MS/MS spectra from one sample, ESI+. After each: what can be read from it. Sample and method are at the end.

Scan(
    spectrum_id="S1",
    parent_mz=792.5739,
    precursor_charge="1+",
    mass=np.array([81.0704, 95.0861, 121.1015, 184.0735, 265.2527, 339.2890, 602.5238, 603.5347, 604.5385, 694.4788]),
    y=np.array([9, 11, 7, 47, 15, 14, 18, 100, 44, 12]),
    ion=["C6H9+", "C7H11+", "C9H13+", "C5H15NO4P+", "C18H33O+", "C21H39O3+", "", "C39H71O4+", "", ""]
)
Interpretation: The ion is best explained as C42H83NO10P+. tR 895 s.

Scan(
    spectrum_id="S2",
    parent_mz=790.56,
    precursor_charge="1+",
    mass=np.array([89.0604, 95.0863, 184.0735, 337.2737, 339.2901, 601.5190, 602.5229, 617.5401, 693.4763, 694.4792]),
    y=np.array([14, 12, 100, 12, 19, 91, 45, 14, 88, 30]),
    ion=["", "C7H11+", "C5H15NO4P+", "C21H37O3+", "C21H39O3+", "C39H69O4+", "", "C39H71NO4+•", "C39H68NO7P+•", ""]
)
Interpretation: Precursor ion composition C42H81NO10P+; no structure assigned. tR 896 s.

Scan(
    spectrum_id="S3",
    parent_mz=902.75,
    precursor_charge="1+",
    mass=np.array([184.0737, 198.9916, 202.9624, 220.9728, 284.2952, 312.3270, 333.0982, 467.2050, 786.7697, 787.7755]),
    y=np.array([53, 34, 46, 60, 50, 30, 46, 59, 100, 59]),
    ion=["C5H15NO4P+", "", "", "", "C18H38NO+", "C20H42NO+", "", "", "", ""]
)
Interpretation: phosphatidylcholine; PC 44:0; C52H104NO8P; [M+H]+. tR 896 s.

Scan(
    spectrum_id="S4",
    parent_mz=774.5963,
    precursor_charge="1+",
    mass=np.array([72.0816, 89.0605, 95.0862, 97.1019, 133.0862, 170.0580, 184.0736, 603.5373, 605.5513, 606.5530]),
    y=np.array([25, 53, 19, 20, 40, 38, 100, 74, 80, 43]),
    ion=["C4H10N+", "", "C7H11+", "C7H13+", "", "C4H13NO4P+", "C5H15NO4P+", "C39H71O4+", "C39H73O4+", ""]
)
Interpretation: Fragments are those of a phosphatidylcholine. Mass fits PC 35:1, C43H84NO8P, as [M+H]+. Sum composition; the individual chains are not resolved. tR 897 s.

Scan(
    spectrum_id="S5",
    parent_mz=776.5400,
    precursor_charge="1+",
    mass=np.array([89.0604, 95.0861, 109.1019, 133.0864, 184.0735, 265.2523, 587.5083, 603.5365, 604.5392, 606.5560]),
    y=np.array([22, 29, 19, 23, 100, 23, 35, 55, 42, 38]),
    ion=["", "C7H11+", "C8H13+", "", "C5H15NO4P+", "C18H33O+", "", "C39H71O4+", "", ""]
)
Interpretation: Level 4: C41H79NO10P+. tR 900 s.

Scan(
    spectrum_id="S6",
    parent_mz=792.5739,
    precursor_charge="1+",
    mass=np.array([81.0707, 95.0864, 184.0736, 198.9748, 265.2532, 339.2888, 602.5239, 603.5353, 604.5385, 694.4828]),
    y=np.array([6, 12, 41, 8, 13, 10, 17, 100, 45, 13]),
    ion=["C6H9+", "C7H11+", "C5H15NO4P+", "", "C18H33O+", "C21H39O3+", "", "C39H71O4+", "", "C39H69NO7P+"]
)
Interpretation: The ion is best explained as C42H83NO10P+. tR 903 s.

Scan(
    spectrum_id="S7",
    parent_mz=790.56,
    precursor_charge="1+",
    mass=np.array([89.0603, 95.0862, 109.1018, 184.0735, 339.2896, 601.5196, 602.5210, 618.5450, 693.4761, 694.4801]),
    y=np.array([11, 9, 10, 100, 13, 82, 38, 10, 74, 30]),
    ion=["", "C7H11+", "C8H13+", "C5H15NO4P+", "C21H39O3+", "C39H69O4+", "", "", "C39H68NO7P+•", ""]
)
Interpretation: The ion is best explained as C42H81NO10P+. tR 903 s.

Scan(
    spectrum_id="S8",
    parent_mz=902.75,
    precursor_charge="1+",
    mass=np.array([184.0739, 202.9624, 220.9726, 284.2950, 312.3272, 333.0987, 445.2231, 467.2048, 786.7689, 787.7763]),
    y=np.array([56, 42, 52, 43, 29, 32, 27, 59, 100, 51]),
    ion=["C5H15NO4P+", "", "", "C18H38NO+", "C20H42NO+", "", "", "", "", ""]
)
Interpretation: PC 44:0, C52H104NO8P, [M+H]+; phosphatidylcholine by its class-specific fragments. tR 903 s.

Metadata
Source: Nostoc punctiforme
Mass spectrometer: Q Exactive
Preparation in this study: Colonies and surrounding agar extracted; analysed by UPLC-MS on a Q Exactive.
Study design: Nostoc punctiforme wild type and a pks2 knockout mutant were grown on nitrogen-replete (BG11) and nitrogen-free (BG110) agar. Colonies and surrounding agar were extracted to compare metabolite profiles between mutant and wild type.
Strain: ATCC 29133 (PCC 73102)
Genotype: wild type
Project: Nostoc punctiforme ATCC 29133
